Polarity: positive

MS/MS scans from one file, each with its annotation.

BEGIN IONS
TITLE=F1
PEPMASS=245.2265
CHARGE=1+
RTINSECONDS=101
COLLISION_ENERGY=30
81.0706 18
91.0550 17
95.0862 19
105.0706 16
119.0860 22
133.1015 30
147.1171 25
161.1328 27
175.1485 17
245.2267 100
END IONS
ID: Composition C18H29+; not identified further.
Peaks: 81.0706: C6H9+ (loss of C12H20); 91.0550: C7H7+ (loss of C11H22); 95.0862: C7H11+ (loss of C11H18); 105.0706: C8H9+ (loss of C10H20); 119.0860: C9H11+ (loss of C9H18); 133.1015: C10H13+ (loss of C8H16); 147.1171: C11H15+ (loss of C7H14); 161.1328: C12H17+ (loss of C6H12); 175.1485: C13H19+ (loss of C5H10); 245.2267: precursor

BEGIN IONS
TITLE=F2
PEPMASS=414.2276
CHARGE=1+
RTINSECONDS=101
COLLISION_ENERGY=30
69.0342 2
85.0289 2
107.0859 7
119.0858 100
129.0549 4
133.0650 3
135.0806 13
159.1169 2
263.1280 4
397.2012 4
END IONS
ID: Composition C24H32NO5+; not identified further.
Peaks: 107.0859: C8H11+; 119.0858: C9H11+; 135.0806: C9H11O+; 263.1280: C15H19O4+ (loss of C9H13NO)

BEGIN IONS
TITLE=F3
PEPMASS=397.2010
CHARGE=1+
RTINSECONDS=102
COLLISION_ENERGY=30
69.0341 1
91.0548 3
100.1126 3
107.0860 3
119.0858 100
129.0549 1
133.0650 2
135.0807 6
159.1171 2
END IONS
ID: Composition C24H29O5+; not identified further.
Peaks: 119.0858: C9H11+; 135.0807: C9H11O+

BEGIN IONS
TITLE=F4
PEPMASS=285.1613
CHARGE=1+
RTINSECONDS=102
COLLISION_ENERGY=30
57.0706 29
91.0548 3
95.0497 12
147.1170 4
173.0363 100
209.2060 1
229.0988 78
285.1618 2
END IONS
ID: Ion C15H26O3P+, likely [M+H]+ of C15H25O3P; structure open.
Peaks: 57.0706: C4H9+; 147.1170: C11H15+ (loss of C4H11O3P); 173.0363: C7H10O3P+ (loss of C8H16); 229.0988: C11H18O3P+ (loss of C4H8); 285.1618: precursor
Ranked candidates for C15H25O3P [M+H]+: 0.32 (2,4-ditert-butylphenoxy)-methylphosphinic acid, CC(C)(C)c1ccc(OP(C)(=O)O)c(C(C)(C)C)c1; 0.18 (2,4-ditert-butylphenyl) methyl hydrogen phosphite, COP(O)Oc1ccc(C(C)(C)C)cc1C(C)(C)C; 0.50 not listed

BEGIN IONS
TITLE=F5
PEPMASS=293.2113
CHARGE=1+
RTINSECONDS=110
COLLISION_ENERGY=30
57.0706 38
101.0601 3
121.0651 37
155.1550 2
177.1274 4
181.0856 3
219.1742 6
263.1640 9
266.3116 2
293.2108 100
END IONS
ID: Ion C18H29O3+, likely [M+H]+ of C18H28O3; structure open.
Peaks: 57.0706: C4H9+; 101.0601: C5H9O2+ (loss of C13H20O); 121.0651: C8H9O+ (loss of C10H20O2); 177.1274: C12H17O+ (loss of C6H12O2); 181.0856: C10H13O3+ (loss of C8H16); 219.1742: C15H23O+ (loss of C3H6O2); 293.2108: precursor
